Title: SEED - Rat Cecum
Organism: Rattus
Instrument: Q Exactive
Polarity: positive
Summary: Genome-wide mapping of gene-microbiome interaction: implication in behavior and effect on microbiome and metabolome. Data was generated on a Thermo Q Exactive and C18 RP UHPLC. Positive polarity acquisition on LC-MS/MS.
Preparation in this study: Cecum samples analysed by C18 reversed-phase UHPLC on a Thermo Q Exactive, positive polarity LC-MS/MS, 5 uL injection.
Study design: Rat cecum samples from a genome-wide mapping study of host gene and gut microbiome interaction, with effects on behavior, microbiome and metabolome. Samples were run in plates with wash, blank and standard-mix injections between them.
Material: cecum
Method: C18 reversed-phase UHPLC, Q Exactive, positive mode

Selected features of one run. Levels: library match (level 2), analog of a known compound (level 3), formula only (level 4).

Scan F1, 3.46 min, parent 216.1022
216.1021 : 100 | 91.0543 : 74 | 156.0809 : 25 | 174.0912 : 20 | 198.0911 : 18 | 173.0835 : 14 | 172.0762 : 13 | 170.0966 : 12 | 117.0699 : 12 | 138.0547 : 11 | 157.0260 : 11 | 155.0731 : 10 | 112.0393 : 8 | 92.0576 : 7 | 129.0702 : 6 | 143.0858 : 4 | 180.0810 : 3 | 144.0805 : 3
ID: Composition C13H14NO2+; not identified further. Estimated probability 0.99.
Annotated peaks: m/z 216.1021 C13H14NO2+ precursor | m/z 198.0911 C13H12NO+ | m/z 174.0912 C11H12NO+ | m/z 173.0835 C11H11NO+• | m/z 172.0762 C11H10NO+ | m/z 170.0966 C12H12N+ | m/z 156.0809 C11H10N+ | m/z 155.0731 C11H9N+• | m/z 143.0858 C11H11+ | m/z 138.0547 C7H8NO2+ | m/z 129.0702 C10H9+ | m/z 117.0699 C9H9+ | m/z 112.0393 C5H6NO2+ | m/z 91.0543 C7H7+

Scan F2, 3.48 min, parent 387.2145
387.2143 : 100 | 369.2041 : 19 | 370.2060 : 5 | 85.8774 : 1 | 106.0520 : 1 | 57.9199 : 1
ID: Composition C21H32NaO5+; not identified further. Estimated probability 0.96.
Candidates for C21H32O5 [M+Na]+, with the chance of each: CCC=CCC(O)C=CC1C(O)CC2OC(=CCCCCC(=O)O)CC21, p=24% | CCCCCC(O)C=CC1C(O)CC2CC(=CCCCC(=O)O)C(=O)C21, p=4% | CC(C)=CCCC(O)C=CC1C(O)CC(=O)C1CC=CCCCC(=O)O, p=3% | something else, p=69%
Annotated peaks: m/z 387.2143 C21H32NaO5+ precursor | m/z 369.2041 C21H30NaO4+

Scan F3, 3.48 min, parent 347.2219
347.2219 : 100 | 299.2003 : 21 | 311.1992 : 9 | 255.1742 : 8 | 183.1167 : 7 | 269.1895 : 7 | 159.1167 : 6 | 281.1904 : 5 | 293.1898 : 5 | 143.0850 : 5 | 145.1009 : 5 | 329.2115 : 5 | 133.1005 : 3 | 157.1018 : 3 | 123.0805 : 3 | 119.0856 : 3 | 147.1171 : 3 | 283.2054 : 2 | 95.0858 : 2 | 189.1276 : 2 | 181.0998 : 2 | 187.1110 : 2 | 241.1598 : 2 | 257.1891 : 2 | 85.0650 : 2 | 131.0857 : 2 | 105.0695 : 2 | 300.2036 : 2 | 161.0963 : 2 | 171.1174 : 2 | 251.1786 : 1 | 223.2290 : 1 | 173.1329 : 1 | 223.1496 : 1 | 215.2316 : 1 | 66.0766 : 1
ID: Composition C21H31O4+; not identified further. Estimated probability 0.99.
Annotated peaks: m/z 347.2219 C21H31O4+ precursor | m/z 329.2115 C21H29O3+ | m/z 299.2003 C20H27O2+ | m/z 293.1898 C21H25O+ | m/z 283.2054 C20H27O+ | m/z 281.1904 C20H25O+ | m/z 269.1895 C19H25O+ | m/z 257.1891 C18H25O+ | m/z 255.1742 C18H23O+ | m/z 251.1786 C19H23+ | m/z 189.1276 C13H17O+ | m/z 187.1110 C13H15O+ | m/z 183.1167 C14H15+ | m/z 173.1329 C13H17+ | m/z 171.1174 C13H15+ | m/z 161.0963 C11H13O+ | m/z 159.1167 C12H15+ | m/z 157.1018 C12H13+ | m/z 147.1171 C11H15+ | m/z 145.1009 C11H13+ | m/z 143.0850 C11H11+ | m/z 133.1005 C10H13+ | m/z 131.0857 C10H11+ | m/z 123.0805 C8H11O+ | m/z 119.0856 C9H11+ | m/z 105.0695 C8H9+ | m/z 95.0858 C7H11+ | m/z 85.0650 C5H9O+

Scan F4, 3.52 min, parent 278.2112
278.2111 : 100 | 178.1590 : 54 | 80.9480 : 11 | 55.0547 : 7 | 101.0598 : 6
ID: Composition C17H28NO2+; not identified further. Estimated probability 1.00.
Annotated peaks: m/z 278.2111 C17H28NO2+ precursor | m/z 178.1590 C12H20N+ | m/z 101.0598 C5H9O2+ | m/z 55.0547 C4H7+

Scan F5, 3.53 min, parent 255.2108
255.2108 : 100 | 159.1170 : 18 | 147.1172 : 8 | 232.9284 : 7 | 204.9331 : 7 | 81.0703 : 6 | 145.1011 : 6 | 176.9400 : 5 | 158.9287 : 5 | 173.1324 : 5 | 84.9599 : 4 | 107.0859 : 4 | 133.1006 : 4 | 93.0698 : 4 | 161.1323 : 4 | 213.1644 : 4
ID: Composition C19H27+; not identified further. Estimated probability 1.00.
Candidates for C19H30O2 [M+H-2H2O]+, with the chance of each: CC12C=CCC1C1C(O)CC3CC(O)CCC3(C)C1CC2, p=7% | CC12C=CC3C(CCC4CC(O)CCC43C)C1CCC2O, p=5% | Cetadiol, CC12CCC3C(CC=C4CC(O)CCC43C)C1CC(O)C2, p=3% | something else, p=85%
Annotated peaks: m/z 255.2108 C19H27+ precursor | m/z 213.1644 C16H21+ | m/z 173.1324 C13H17+ | m/z 161.1323 C12H17+ | m/z 159.1170 C12H15+ | m/z 147.1172 C11H15+ | m/z 145.1011 C11H13+ | m/z 133.1006 C10H13+ | m/z 107.0859 C8H11+ | m/z 93.0698 C7H9+ | m/z 81.0703 C6H9+

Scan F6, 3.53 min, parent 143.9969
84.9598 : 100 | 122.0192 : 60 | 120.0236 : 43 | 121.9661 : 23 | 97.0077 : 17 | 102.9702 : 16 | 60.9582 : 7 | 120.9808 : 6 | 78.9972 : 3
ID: No confident match or formula.

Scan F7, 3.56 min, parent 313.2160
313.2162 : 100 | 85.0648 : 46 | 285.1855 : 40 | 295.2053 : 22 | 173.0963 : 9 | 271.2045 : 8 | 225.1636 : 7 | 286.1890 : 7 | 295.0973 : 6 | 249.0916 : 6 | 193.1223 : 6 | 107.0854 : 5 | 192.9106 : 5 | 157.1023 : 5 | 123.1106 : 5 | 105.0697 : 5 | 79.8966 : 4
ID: Composition C21H29O2+; not identified further. Estimated probability 0.99.
Annotated peaks: m/z 313.2162 C21H29O2+ precursor | m/z 295.2053 C21H27O+ | m/z 285.1855 C19H25O2+ | m/z 225.1636 C17H21+ | m/z 193.1223 C12H17O2+ | m/z 173.0963 C12H13O+ | m/z 107.0854 C8H11+ | m/z 105.0697 C8H9+ | m/z 85.0648 C5H9O+

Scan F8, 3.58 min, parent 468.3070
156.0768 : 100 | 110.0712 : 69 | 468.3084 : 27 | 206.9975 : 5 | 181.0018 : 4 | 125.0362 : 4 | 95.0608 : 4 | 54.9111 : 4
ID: Composition C24H42N3O6+; not identified further. Class: Carboxylic acids and derivatives. Estimated probability 1.00.
Annotated peaks: m/z 468.3084 C24H42N3O6+ precursor | m/z 156.0768 C6H10N3O2+ | m/z 110.0712 C5H8N3+

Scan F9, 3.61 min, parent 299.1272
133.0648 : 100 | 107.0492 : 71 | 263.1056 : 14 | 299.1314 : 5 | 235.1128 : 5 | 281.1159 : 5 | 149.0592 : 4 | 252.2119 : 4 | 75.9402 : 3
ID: Level 2: Enterolactone | C18H18O4 | [M+H]+ | O=C1OCC(Cc2cccc(O)c2)C1Cc1cccc(O)c1.
Annotated peaks: m/z 299.1314 C18H19O4+ precursor | m/z 235.1128 C17H15O+ | m/z 149.0592 C9H9O2+ | m/z 133.0648 C9H9O+ | m/z 107.0492 C7H7O+ (*Cc1cccc(O)c1)

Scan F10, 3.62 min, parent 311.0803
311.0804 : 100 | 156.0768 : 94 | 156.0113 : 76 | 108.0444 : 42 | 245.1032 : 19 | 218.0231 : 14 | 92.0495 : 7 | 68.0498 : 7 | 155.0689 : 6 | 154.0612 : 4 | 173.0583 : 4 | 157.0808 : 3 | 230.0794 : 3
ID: [M+H]+ of Sulfadimethoxine (C12H14N4O4S); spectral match. COc1cc(NS(=O)(=O)c2ccc(N)cc2)nc(OC)n1 The spectrum does not separate it from Sulfadoxine (COc1ncnc(NS(=O)(=O)c2ccc(N)cc2)c1OC).
Annotated peaks: m/z 311.0804 C12H15N4O4S+ precursor | m/z 245.1032 C12H13N4O2+ | m/z 218.0231 C6H8N3O4S+ | m/z 156.0768 C6H10N3O2+ | m/z 156.0113 C6H6NO2S+ | m/z 154.0612 C6H8N3O2+ | m/z 108.0444 C6H6NO+ | m/z 92.0495 C6H6N+

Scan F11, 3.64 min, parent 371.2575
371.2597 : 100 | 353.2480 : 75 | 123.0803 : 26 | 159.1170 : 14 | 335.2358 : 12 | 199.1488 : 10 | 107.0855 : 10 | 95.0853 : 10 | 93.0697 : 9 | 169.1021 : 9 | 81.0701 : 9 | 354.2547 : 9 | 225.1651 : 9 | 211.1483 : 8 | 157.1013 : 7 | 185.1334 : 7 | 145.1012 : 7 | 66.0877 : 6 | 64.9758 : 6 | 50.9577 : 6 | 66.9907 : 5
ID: Composition C24H35O3+; not identified further. Estimated probability 1.00.
Annotated peaks: m/z 371.2597 C24H35O3+ precursor | m/z 354.2547 C24H34O2+• | m/z 353.2480 C24H33O2+ | m/z 211.1483 C16H19+ | m/z 199.1488 C15H19+ | m/z 185.1334 C14H17+ | m/z 169.1021 C13H13+ | m/z 159.1170 C12H15+ | m/z 157.1013 C12H13+ | m/z 145.1012 C11H13+ | m/z 123.0803 C8H11O+ | m/z 107.0855 C8H11+ | m/z 95.0853 C7H11+ | m/z 93.0697 C7H9+ | m/z 81.0701 C6H9+

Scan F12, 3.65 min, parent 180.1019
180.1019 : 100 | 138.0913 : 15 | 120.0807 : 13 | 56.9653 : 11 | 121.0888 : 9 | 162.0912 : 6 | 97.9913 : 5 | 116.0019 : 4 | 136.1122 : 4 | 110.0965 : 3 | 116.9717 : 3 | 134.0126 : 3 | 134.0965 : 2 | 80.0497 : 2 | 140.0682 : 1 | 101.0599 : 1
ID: Composition C10H14NO2+; not identified further. Estimated probability 0.99.
Annotated peaks: m/z 180.1019 C10H14NO2+ precursor | m/z 162.0912 C10H12NO+ | m/z 138.0913 C8H12NO+ | m/z 136.1122 C9H14N+ | m/z 134.0965 C9H12N+ | m/z 121.0888 C8H11N+• | m/z 120.0807 C8H10N+ | m/z 110.0965 C7H12N+ | m/z 80.0497 C5H6N+

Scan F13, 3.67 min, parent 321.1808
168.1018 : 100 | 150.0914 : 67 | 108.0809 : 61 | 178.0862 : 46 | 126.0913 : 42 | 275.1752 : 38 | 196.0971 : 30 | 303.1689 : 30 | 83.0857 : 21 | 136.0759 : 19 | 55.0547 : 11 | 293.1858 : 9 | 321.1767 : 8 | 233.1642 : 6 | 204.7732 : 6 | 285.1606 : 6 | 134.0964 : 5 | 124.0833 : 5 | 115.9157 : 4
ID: C17H25N2O4+; most likely C17H24N2O4 as [M+H]+. No structure assigned. Estimated probability 0.92.
Annotated peaks: m/z 293.1858 C16H25N2O3+ | m/z 285.1606 C17H21N2O2+ | m/z 275.1752 C16H23N2O2+ | m/z 233.1642 C14H21N2O+ | m/z 196.0971 C10H14NO3+ | m/z 178.0862 C10H12NO2+ | m/z 168.1018 C9H14NO2+ | m/z 150.0914 C9H12NO+ | m/z 136.0759 C8H10NO+ | m/z 134.0964 C9H12N+ | m/z 126.0913 C7H12NO+ | m/z 108.0809 C7H10N+ | m/z 83.0857 C6H11+ | m/z 55.0547 C4H7+

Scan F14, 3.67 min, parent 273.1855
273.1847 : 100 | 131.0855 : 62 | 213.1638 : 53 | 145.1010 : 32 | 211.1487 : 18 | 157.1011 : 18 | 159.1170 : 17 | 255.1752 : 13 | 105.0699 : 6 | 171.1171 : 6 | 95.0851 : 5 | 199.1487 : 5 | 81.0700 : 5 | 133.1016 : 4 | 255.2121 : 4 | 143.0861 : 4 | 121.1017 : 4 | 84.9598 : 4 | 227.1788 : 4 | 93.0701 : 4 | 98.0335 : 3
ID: Composition C18H25O2+; not identified further. Estimated probability 1.00.
Annotated peaks: m/z 273.1847 C18H25O2+ precursor | m/z 255.1752 C18H23O+ | m/z 227.1788 C17H23+ | m/z 213.1638 C16H21+ | m/z 211.1487 C16H19+ | m/z 199.1487 C15H19+ | m/z 171.1171 C13H15+ | m/z 159.1170 C12H15+ | m/z 157.1011 C12H13+ | m/z 145.1010 C11H13+ | m/z 143.0861 C11H11+ | m/z 133.1016 C10H13+ | m/z 131.0855 C10H11+ | m/z 121.1017 C9H13+ | m/z 105.0699 C8H9+ | m/z 95.0851 C7H11+ | m/z 93.0701 C7H9+ | m/z 81.0700 C6H9+

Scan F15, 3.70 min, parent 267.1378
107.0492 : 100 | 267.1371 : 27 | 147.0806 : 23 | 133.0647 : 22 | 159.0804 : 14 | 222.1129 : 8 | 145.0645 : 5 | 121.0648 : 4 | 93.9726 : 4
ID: Composition C18H19O2+; not identified further. Estimated probability 1.00.
Annotated peaks: m/z 267.1371 C18H19O2+ precursor | m/z 159.0804 C11H11O+ | m/z 147.0806 C10H11O+ | m/z 145.0645 C10H9O+ | m/z 133.0647 C9H9O+ | m/z 121.0648 C8H9O+ | m/z 107.0492 C7H7O+

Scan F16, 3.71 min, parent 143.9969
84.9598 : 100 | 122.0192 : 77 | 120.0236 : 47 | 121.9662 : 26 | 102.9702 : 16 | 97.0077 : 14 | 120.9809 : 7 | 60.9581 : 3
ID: Not annotated.

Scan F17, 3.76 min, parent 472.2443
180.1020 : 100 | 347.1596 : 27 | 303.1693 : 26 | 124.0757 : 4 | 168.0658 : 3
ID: Unknown.

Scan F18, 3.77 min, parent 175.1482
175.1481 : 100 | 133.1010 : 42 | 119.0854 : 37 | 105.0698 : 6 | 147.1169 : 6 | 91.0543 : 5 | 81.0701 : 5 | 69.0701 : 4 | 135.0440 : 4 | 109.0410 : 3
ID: Composition C13H19+; not identified further. Estimated probability 1.00.
Candidates for C13H20O [M+H-H2O]+, with the chance of each: 2,5,5-trimethyl-1,3,6,7-tetrahydronaphthalen-2-ol, CC1(O)CC=C2C(=CCCC2(C)C)C1, p=12% | CC1=CC2=CC(O)CC(C)(C)C2CC1 (in silico), p=3% | something else, p=85%
Annotated peaks: m/z 175.1481 C13H19+ precursor | m/z 147.1169 C11H15+ | m/z 133.1010 C10H13+ | m/z 119.0854 C9H11+ | m/z 105.0698 C8H9+ | m/z 91.0543 C7H7+ | m/z 81.0701 C6H9+ | m/z 69.0701 C5H9+
